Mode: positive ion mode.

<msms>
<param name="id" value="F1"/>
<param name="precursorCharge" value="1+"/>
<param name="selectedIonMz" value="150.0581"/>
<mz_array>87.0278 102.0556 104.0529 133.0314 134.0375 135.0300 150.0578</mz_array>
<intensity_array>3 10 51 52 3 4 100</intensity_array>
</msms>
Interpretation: Best structure, with high confidence: Methionine, CSCCC(N)C(=O)O (C5H11NO2S, [M+H]+). RT 0.3 min.
Peak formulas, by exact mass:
  150.0578 C5H12NO2S+ precursor
  133.0314 C5H9O2S+ (NH3 lost)
  104.0529 C4H10NS+ (CH2O2 lost)
  102.0556 C4H8NO2+ (CH4S lost)
Candidates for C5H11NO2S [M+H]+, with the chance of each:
  Methionine, CSCCC(N)C(=O)O, p=0.91
  something else, p=0.09

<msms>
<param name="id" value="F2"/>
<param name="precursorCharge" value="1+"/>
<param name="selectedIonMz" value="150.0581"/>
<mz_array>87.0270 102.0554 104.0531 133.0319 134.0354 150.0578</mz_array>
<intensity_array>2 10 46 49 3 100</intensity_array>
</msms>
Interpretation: Ion formula C5H12NO2S+; adduct and structure open. RT 0.4 min.
Peak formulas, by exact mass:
  150.0578 C5H12NO2S+ precursor
  133.0319 C5H9O2S+ (NH3 lost)
  104.0531 C4H10NS+ (CH2O2 lost)
  102.0554 C4H8NO2+ (CH4S lost)
  87.0270 C4H7S+ (CH5NO2 lost)

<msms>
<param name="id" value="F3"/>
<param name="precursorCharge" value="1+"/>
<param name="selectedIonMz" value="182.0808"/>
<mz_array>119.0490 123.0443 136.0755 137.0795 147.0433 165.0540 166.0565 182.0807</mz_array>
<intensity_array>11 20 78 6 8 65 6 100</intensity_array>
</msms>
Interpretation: C9H11NO3, seen as [M+H]+. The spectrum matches Tyrosine, NC(Cc1ccc(O)cc1)C(=O)O (MSI level 2). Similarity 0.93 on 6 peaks. RT 0.4 min.
Peak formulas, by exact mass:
  182.0807 C9H12NO3+ precursor
  165.0540 C9H9O3+ (NH3 lost)
  147.0433 C9H7O2+ (H2O + NH3 lost)
  136.0755 C8H10NO+ (CH2O2 lost)
  123.0443 C7H7O2+ (C2H5NO lost)
  119.0490 C8H7O+ (CH5NO2 lost)

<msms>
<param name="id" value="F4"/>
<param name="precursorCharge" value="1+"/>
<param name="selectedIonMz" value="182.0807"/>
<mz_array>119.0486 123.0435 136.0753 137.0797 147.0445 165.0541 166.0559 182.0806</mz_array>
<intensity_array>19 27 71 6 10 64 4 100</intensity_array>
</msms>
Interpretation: [M+H]+ of Tyrosine (C9H11NO3); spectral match. NC(Cc1ccc(O)cc1)C(=O)O. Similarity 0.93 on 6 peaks. RT 0.4 min.
Peak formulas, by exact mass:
  182.0806 C9H12NO3+ precursor
  165.0541 C9H9O3+ (NH3 lost)
  147.0445 C9H7O2+ (H2O + NH3 lost)
  136.0753 C8H10NO+ (CH2O2 lost)
  123.0435 C7H7O2+ (C2H5NO lost)
  119.0486 C8H7O+ (CH5NO2 lost)

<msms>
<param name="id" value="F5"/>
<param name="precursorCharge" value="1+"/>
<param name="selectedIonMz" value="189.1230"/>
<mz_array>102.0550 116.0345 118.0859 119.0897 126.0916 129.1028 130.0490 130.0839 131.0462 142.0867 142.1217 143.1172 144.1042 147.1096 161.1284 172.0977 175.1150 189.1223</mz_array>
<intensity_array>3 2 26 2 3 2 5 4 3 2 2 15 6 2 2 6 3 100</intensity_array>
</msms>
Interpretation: Likely formula C8H16N2O3 ([M+H]+, ion C8H17N2O3+). RT 0.4 min.
Peak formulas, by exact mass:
  189.1223 C8H17N2O3+ precursor
  161.1284 C7H17N2O2+ (CO lost)
  143.1172 C7H15N2O+ (CH2O2 lost)
  142.0867 C7H12NO2+ (CH5NO lost)
  130.0490 C5H8NO3+ (C3H9N lost)
  129.1028 C6H13N2O+ (C2H4O2 lost)
  126.0916 C7H12NO+ (CH5NO2 lost)
  118.0859 C5H12NO2+ (C3H5NO lost)
  116.0345 C4H6NO3+ (C4H11N lost)
  102.0550 C4H8NO2+ (C4H9NO lost)

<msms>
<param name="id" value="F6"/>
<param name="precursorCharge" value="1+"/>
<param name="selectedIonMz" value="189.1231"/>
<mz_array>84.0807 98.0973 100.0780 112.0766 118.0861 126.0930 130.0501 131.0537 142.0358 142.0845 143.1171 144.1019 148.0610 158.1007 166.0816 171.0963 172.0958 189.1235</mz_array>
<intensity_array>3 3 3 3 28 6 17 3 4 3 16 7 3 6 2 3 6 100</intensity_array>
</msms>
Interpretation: Likely formula C8H16N2O3 ([M+H]+, ion C8H17N2O3+). RT 0.4 min.
Peak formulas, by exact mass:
  189.1235 C8H17N2O3+ precursor
  172.0958 C8H14NO3+ (NH3 lost)
  144.1019 C7H14NO2+ (CH3NO lost)
  143.1171 C7H15N2O+ (CH2O2 lost)
  130.0501 C5H8NO3+ (C3H9N lost)
  118.0861 C5H12NO2+ (C3H5NO lost)
  84.0807 C5H10N+ (C3H7NO3 lost)

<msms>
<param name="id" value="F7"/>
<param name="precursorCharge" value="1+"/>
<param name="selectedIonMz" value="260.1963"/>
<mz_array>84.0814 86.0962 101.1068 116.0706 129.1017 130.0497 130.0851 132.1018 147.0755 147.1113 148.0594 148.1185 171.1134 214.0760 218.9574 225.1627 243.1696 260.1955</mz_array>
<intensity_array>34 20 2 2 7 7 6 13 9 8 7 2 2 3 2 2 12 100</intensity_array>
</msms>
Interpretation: Formula C12H25N3O3, ion [M+H]+. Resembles Lysyl-Isoleucine (CCC(C)C(NC(=O)C(N)CCCCN)C(=O)O) but not peak for peak; possibly an isomer. Could also be H-Lys-Leu-OH (CC(C)CC(NC(=O)C(N)CCCCN)C(=O)O). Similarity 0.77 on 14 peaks. RT 0.5 min.
Peak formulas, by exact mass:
  260.1955 C12H26N3O3+ precursor
  243.1696 C12H23N2O3+ (NH3 lost)
  171.1134 C8H15N2O2+ (C4H11NO lost)
  147.0755 C5H11N2O3+ (C7H15N lost)
  132.1018 C6H14NO2+ (C6H12N2O lost)
  130.0851 C6H12NO2+ (C6H14N2O lost)
  130.0497 C5H8NO3+ (C7H18N2 lost)
  129.1017 C6H13N2O+ (C6H13NO2 lost)
  116.0706 C5H10NO2+ (C7H16N2O lost)
  101.1068 C5H13N2+ (C7H13NO3 lost)
  86.0962 C5H12N+ (C7H14N2O3 lost)
  84.0814 C5H10N+ (C7H16N2O3 lost)

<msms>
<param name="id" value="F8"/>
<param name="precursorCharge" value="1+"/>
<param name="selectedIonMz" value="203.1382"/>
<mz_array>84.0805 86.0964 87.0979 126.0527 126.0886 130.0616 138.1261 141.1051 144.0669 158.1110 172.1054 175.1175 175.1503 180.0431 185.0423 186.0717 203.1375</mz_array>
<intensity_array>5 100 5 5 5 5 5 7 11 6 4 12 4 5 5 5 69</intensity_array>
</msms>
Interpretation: Ion formula C9H19N2O3+; adduct and structure open. RT 0.6 min.
Peak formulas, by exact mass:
  203.1375 C9H19N2O3+ precursor
  86.0964 C5H12N+ (C4H7NO3 lost)
  84.0805 C5H10N+ (C4H9NO3 lost)

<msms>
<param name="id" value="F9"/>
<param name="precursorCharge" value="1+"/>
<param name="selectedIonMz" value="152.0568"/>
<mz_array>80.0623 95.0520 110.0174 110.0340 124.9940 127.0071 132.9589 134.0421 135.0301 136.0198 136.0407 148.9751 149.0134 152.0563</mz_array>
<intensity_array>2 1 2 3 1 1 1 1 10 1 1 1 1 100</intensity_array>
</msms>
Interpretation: Ion formula C5H6N5O+; adduct and structure open. Class: Imidazopyrimidines. RT 0.8 min.
Peak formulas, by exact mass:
  152.0563 C5H6N5O+ precursor
  135.0301 C5H3N4O+ (NH3 lost)
  110.0340 C4H4N3O+ (CH2N2 lost)

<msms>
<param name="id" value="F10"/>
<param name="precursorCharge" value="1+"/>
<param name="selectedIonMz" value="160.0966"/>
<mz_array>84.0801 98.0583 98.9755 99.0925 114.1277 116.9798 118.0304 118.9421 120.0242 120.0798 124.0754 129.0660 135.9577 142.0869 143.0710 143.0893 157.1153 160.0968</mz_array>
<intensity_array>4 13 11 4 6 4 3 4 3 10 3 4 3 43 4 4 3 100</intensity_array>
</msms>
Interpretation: Ion formula C7H14NO3+; adduct and structure open. RT 0.9 min.
Peak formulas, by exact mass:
  160.0968 C7H14NO3+ precursor
  142.0869 C7H12NO2+ (H2O lost)
  124.0754 C7H10NO+ (2 H2O lost)
  84.0801 C5H10N+ (C2H4O3 lost)

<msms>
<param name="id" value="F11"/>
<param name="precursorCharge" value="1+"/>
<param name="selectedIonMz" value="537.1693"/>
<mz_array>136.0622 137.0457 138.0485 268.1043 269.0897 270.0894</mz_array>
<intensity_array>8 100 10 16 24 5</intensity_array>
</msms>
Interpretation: Ion formula C20H25N8O10+; adduct and structure open. RT 0.9 min.
Peak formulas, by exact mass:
  269.0897 C11H9N8O+
  268.1043 C10H14N5O4+
  137.0457 C5H5N4O+
  136.0622 C5H6N5+
Candidates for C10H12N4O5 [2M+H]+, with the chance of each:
  Inosine, O=c1nc[nH]c2c1ncn2C1OC(CO)C(O)C1O, p=0.30
  something else, p=0.70

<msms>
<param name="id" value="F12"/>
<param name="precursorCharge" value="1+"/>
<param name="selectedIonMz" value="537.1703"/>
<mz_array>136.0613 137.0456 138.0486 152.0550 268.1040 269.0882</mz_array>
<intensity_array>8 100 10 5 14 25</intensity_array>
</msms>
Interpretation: Ion formula C20H25N8O10+; adduct and structure open. Class: Purine nucleosides. RT 0.9 min.
Peak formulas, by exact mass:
  268.1040 C10H14N5O4+
  152.0550 C4H10NO5+
  137.0456 C5H5N4O+
  136.0613 C5H6N5+
Candidates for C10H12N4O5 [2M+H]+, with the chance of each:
  Inosine, O=c1nc[nH]c2c1ncn2C1OC(CO)C(O)C1O, p=0.30
  something else, p=0.70

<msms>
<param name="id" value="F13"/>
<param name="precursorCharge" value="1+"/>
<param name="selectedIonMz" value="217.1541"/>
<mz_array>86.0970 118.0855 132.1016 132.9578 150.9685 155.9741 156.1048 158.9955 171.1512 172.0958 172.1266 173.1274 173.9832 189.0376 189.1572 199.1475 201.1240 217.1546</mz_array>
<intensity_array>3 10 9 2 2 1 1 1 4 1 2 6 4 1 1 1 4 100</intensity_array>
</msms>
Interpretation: Likely formula C10H20N2O3 ([M+H]+, ion C10H21N2O3+). RT 1.1 min.
Peak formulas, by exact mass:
  217.1546 C10H21N2O3+ precursor
  201.1240 C9H17N2O3+ (CH4 lost)
  173.1274 C8H17N2O2+ (C2H4O lost)
  172.0958 C8H14NO3+ (C2H7N lost)
  132.1016 C6H14NO2+ (C4H7NO lost)
  118.0855 C5H12NO2+ (C5H9NO lost)
  86.0970 C5H12N+ (C5H9NO3 lost)

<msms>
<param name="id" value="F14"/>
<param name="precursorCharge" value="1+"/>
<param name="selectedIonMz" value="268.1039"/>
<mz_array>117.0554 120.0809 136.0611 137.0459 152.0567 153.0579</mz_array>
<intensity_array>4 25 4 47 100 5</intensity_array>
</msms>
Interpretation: Likely formula C10H13N5O4 ([M+H]+, ion C10H14N5O4+). RT 1.2 min.
Peak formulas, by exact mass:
  152.0567 C5H6N5O+ (C5H8O3 lost)
  137.0459 C5H5N4O+ (C5H9NO3 lost)
  136.0611 C5H6N5+ (C5H8O4 lost)
  120.0809 C8H10N+ (C2H4N4O4 lost)

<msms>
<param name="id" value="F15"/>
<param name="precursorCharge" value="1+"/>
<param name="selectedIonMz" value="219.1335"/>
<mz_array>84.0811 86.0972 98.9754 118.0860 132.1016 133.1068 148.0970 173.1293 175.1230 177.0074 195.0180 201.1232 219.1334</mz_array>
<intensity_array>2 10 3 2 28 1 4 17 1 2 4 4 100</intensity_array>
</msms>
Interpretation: Likely formula C9H18N2O4 ([M+H]+, ion C9H19N2O4+). RT 1.2 min.
Peak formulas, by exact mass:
  219.1334 C9H19N2O4+ precursor
  201.1232 C9H17N2O3+ (H2O lost)
  148.0970 C6H14NO3+ (C3H5NO lost)
  132.1016 C6H14NO2+ (C3H5NO2 lost)
  118.0860 C5H12NO2+ (C4H7NO2 lost)
  86.0972 C5H12N+ (C4H7NO4 lost)
  84.0811 C5H10N+ (C4H9NO4 lost)
Candidates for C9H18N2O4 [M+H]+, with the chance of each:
  Serylleucine, CC(C)CC(NC(=O)C(N)CO)C(=O)O, p=0.33
  Ser-Ile, CCC(C)C(NC(=O)C(N)CO)C(=O)O, p=0.09
  something else, p=0.58

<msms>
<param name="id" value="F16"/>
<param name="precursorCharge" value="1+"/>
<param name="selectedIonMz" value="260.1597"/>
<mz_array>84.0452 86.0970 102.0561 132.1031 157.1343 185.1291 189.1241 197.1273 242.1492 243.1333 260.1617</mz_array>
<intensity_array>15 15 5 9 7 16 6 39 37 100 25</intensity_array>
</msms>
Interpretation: Likely formula C11H21N3O4 ([M+H]+, ion C11H22N3O4+). RT 1.4 min.
Peak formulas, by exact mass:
  260.1617 C11H22N3O4+ precursor
  243.1333 C11H19N2O4+ (NH3 lost)
  242.1492 C11H20N3O3+ (H2O lost)
  197.1273 C10H17N2O2+ (CH5NO2 lost)
  185.1291 C9H17N2O2+ (C2H5NO2 lost)
  86.0970 C5H12N+ (C6H10N2O4 lost)
  84.0452 C4H6NO+ (C7H16N2O3 lost)

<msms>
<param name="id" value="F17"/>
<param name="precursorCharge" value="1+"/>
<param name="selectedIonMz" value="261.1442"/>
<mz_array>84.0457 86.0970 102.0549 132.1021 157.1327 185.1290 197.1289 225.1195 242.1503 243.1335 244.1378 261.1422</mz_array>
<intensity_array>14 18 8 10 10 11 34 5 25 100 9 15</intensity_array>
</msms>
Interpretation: Likely formula C11H20N2O5 ([M+H]+, ion C11H21N2O5+). RT 1.4 min.
Peak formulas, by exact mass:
  261.1422 C11H21N2O5+ precursor
  243.1335 C11H19N2O4+ (H2O lost)
  197.1289 C10H17N2O2+ (CH2O2 + H2O lost)
  185.1290 C9H17N2O2+ (C2H4O3 lost)
  157.1327 C8H17N2O+ (C3H4O4 lost)
  132.1021 C6H14NO2+ (C5H7NO3 lost)
  102.0549 C4H8NO2+ (C7H13NO3 lost)
  86.0970 C5H12N+ (C6H9NO5 lost)
Candidates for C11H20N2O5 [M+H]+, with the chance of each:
  Glu-Leu, CC(C)CC(NC(=O)C(N)CCC(=O)O)C(=O)O, p=0.17
  glutamylisoleucine, CCC(C)C(NC(=O)C(N)CCC(=O)O)C(=O)O, p=0.14
  gamma-Glutamylleucine, CC(C)CC(NC(=O)CCC(N)C(=O)O)C(=O)O, p=0.05
  something else, p=0.64

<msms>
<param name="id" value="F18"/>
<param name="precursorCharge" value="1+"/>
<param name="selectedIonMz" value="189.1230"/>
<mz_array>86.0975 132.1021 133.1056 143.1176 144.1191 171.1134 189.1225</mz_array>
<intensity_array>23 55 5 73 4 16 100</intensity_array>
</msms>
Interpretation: Gly-Leu, C8H16N2O3, [M+H]+, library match (level 2). SMILES CC(C)CC(NC(=O)CN)C(=O)O Regioisomers cannot be ruled out by MS2. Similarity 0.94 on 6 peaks. RT 1.5 min.
Peak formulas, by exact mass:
  189.1225 C8H17N2O3+ precursor
  171.1134 C8H15N2O2+ (H2O lost)
  143.1176 C7H15N2O+ (CH2O2 lost)
  132.1021 C6H14NO2+ (C2H3NO lost)

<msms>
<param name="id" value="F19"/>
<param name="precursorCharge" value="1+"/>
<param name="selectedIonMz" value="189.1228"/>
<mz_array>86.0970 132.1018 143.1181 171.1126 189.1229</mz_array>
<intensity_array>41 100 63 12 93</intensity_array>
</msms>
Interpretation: Ion formula C8H17N2O3+; adduct and structure open. Class: Carboxylic acids and derivatives. RT 1.5 min.
Peak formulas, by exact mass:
  189.1229 C8H17N2O3+ precursor
  171.1126 C8H15N2O2+ (H2O lost)
  143.1181 C7H15N2O+ (CH2O2 lost)
  132.1018 C6H14NO2+ (C2H3NO lost)
  86.0970 C5H12N+ (C3H5NO3 lost)

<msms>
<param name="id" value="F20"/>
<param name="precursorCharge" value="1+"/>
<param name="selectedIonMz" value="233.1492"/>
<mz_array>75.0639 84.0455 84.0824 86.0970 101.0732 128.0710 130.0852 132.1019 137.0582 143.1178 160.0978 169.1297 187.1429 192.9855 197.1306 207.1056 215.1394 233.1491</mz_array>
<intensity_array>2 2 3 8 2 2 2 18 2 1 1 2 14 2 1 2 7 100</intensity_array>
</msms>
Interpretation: Likely formula C10H20N2O4 ([M+H]+, ion C10H21N2O4+). Class: Carboxylic acids and derivatives. RT 1.6 min.
Peak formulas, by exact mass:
  233.1491 C10H21N2O4+ precursor
  215.1394 C10H19N2O3+ (H2O lost)
  187.1429 C9H19N2O2+ (CH2O2 lost)
  143.1178 C7H15N2O+ (C3H6O3 lost)
  132.1019 C6H14NO2+ (C4H7NO2 lost)
  130.0852 C6H12NO2+ (C4H9NO2 lost)
  128.0710 C6H10NO2+ (C4H11NO2 lost)
  86.0970 C5H12N+ (C5H9NO4 lost)
Candidates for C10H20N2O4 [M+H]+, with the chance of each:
  Threonylleucine, CC(C)CC(NC(=O)C(N)C(C)O)C(=O)O, p=0.06
  Thr-Ile, CCC(C)C(NC(=O)C(N)C(C)O)C(=O)O, p=0.04
  something else, p=0.90

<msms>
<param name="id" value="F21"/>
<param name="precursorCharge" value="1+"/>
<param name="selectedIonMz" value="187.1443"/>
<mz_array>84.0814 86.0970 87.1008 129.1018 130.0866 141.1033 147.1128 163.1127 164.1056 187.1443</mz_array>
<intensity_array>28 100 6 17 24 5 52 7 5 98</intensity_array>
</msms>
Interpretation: Ion formula C9H19N2O2+; adduct and structure open. RT 1.6 min.
Peak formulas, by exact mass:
  187.1443 C9H19N2O2+ precursor
  147.1128 C6H15N2O2+ (C3H4 lost)
  130.0866 C6H12NO2+ (C3H7N lost)
  129.1018 C6H13N2O+ (C3H6O lost)
  86.0970 C5H12N+ (C4H7NO2 lost)
  84.0814 C5H10N+ (C4H9NO2 lost)

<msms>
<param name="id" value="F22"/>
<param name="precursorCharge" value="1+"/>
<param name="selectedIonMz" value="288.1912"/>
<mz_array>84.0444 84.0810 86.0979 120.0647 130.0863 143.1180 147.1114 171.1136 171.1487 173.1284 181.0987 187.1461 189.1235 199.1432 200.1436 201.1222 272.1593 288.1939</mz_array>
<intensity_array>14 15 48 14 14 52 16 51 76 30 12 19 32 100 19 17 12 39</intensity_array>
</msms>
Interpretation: Ion formula C13H26N3O4+; adduct and structure open. RT 1.6 min.
Peak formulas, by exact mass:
  288.1939 C13H26N3O4+ precursor
  272.1593 C12H22N3O4+ (CH4 lost)
  201.1222 C9H17N2O3+ (C4H9NO lost)
  199.1432 C10H19N2O2+ (C3H7NO2 lost)
  189.1235 C8H17N2O3+ (C5H9NO lost)
  173.1284 C8H17N2O2+ (C5H9NO2 lost)
  171.1487 C9H19N2O+ (C4H7NO3 lost)
  143.1180 C7H15N2O+ (C6H11NO3 lost)
  130.0863 C6H12NO2+ (C7H14N2O2 lost)
  120.0647 C4H10NO3+ (C9H16N2O lost)
  84.0810 C5H10N+
  84.0444 C4H6NO+
Candidates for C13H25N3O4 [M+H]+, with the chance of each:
  Gly-Ile-Val, CCC(C)C(NC(=O)CN)C(=O)NC(C(=O)O)C(C)C, p=0.14
  Gly-Leu-Val, CC(C)CC(NC(=O)CN)C(=O)NC(C(=O)O)C(C)C, p=0.12
  something else, p=0.74

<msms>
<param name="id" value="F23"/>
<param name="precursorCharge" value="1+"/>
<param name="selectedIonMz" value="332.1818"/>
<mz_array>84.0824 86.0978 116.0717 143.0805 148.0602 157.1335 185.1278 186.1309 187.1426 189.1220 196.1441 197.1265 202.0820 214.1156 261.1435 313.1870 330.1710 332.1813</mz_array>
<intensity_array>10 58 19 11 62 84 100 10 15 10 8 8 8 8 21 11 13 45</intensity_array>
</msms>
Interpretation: Likely formula C14H25N3O6 ([M+H]+, ion C14H26N3O6+). RT 1.7 min.
Peak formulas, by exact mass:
  332.1813 C14H26N3O6+ precursor
  261.1435 C11H21N2O5+ (C3H5NO lost)
  202.0820 C7H12N3O4+ (C7H14O2 lost)
  196.1441 C10H18N3O+ (C4H8O5 lost)
  185.1278 C9H17N2O2+ (C5H9NO4 lost)
  157.1335 C8H17N2O+ (C6H9NO5 lost)
  148.0602 C5H10NO4+ (C9H16N2O2 lost)
  143.0805 C6H11N2O2+ (C8H15NO4 lost)

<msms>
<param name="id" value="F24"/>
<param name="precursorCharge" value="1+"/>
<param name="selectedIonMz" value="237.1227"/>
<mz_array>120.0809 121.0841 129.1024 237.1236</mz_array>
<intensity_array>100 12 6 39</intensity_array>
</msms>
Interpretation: Likely formula C12H16N2O3 ([M+H]+, ion C12H17N2O3+). RT 1.7 min.
Peak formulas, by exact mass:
  237.1236 C12H17N2O3+ precursor
  129.1024 C6H13N2O+ (C6H4O2 lost)
  120.0809 C8H10N+ (C4H7NO3 lost)

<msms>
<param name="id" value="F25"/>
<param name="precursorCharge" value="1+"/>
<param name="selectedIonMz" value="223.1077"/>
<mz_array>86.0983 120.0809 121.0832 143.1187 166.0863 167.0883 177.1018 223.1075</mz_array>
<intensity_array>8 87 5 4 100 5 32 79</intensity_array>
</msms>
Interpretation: [M+H]+ of Glycyl-L-phenylalanine (C11H14N2O3); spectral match. NCC(=O)NC(Cc1ccccc1)C(=O)O. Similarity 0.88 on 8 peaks. RT 1.8 min.
Peak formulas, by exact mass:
  223.1075 C11H15N2O3+ precursor
  177.1018 C10H13N2O+ (CH2O2 lost)
  166.0863 C9H12NO2+ (*NC(Cc1ccccc1)C(=O)O)
  120.0809 C8H10N+ phenylalanine immonium

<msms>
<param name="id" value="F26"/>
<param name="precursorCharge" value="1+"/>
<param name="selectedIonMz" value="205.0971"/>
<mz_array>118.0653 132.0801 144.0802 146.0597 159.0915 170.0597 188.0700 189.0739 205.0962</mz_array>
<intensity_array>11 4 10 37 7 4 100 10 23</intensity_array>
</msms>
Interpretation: Neutral formula C11H12N2O2 ([M+H]+); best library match Tryptophan, SMILES O=C(O)C(N)Cc1c[nH]c2ccccc12. The spectrum does not separate it from O=C(O)CNCc1c[nH]c2ccccc12. RT 1.9 min.
Peak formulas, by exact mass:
  205.0962 C11H13N2O2+ precursor
  188.0700 C11H10NO2+ (NH3 lost)
  170.0597 C11H8NO+ (H2O + NH3 lost)
  159.0915 C10H11N2+ (CH2O2 lost)
  146.0597 C9H8NO+ (C2H5NO lost)
  144.0802 C10H10N+ (CH3NO2 lost)
  132.0801 C9H10N+ (C2H3NO2 lost)
  118.0653 C8H8N+ (C3H5NO2 lost)

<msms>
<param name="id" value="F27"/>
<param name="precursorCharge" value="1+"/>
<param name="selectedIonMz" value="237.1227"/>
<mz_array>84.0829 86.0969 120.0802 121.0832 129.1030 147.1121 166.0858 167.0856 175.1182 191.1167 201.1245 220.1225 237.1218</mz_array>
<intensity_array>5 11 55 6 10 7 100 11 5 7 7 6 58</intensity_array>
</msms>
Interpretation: Likely formula C12H16N2O3 ([M+H]+, ion C12H17N2O3+). Class: Carboxylic acids and derivatives. RT 1.9 min.
Peak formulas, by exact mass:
  237.1218 C12H17N2O3+ precursor
  191.1167 C11H15N2O+ (CH2O2 lost)
  166.0858 C9H12NO2+ (C3H5NO lost)
  129.1030 C6H13N2O+ (C6H4O2 lost)
  120.0802 C8H10N+ (C4H7NO3 lost)
  86.0969 C5H12N+ (C7H5NO3 lost)
Candidates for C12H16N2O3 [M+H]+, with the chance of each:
  Ala-phe, CC(N)C(=O)NC(Cc1ccccc1)C(=O)O, p=0.26
  beta-Ala-Phe, NCCC(=O)NC(Cc1ccccc1)C(=O)O, p=0.05
  2-[[2-(methylamino)acetyl]amino]-3-phenylpropanoic acid, CNCC(=O)NC(Cc1ccccc1)C(=O)O (in silico), p=0.03
  something else, p=0.66

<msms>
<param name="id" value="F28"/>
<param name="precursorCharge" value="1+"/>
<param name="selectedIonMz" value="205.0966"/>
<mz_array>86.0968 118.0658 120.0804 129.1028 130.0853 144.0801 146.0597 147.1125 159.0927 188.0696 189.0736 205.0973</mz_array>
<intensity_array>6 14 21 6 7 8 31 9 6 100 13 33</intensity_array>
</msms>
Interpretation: [M+H]+ of C11H12N2O2. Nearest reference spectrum Tryptophan, NC(Cc1c[nH]c2ccccc12)C(=O)O; the fit is partial, so an isomer is as likely. Alternative with the same formula: O=C(O)CNCc1c[nH]c2ccccc12. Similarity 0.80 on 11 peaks. RT 1.9 min.
Peak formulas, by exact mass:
  205.0973 C11H13N2O2+ precursor
  188.0696 C11H10NO2+ (NH3 lost)
  146.0597 C9H8NO+ (C2H5NO lost)
  144.0801 C10H10N+ (CH3NO2 lost)
  118.0658 C8H8N+ (C3H5NO2 lost)

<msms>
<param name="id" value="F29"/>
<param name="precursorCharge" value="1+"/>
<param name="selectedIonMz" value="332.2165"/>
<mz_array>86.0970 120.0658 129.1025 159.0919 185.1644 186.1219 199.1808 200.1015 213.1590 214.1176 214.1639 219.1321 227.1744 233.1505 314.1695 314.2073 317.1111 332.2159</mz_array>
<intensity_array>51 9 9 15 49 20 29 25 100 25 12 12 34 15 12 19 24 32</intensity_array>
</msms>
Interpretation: Likely formula C15H29N3O5 ([M+H]+, ion C15H30N3O5+). RT 1.9 min.
Peak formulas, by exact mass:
  332.2159 C15H30N3O5+ precursor
  314.2073 C15H28N3O4+ (H2O lost)
  227.1744 C12H23N2O2+ (C3H7NO3 lost)
  214.1176 C9H16N3O3+ (C6H14O2 lost)
  213.1590 C11H21N2O2+ (C4H9NO3 lost)
  199.1808 C11H23N2O+ (C4H7NO4 lost)
  185.1644 C10H21N2O+ (C5H9NO4 lost)
  159.0919 C10H11N2+ (C5H19NO5 lost)
  129.1025 C6H13N2O+
  120.0658 C4H10NO3+
  86.0970 C5H12N+
Candidates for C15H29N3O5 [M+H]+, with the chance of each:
  Ile-Val-Thr, CCC(C)C(N)C(=O)NC(C(=O)NC(C(=O)O)C(C)O)C(C)C, p=0.06
  Leu-Val-Thr, CC(C)CC(N)C(=O)NC(C(=O)NC(C(=O)O)C(C)O)C(C)C, p=0.06
  something else, p=0.88

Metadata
Organism or sample type: Mus musculus
Instrument: maXis
Preparation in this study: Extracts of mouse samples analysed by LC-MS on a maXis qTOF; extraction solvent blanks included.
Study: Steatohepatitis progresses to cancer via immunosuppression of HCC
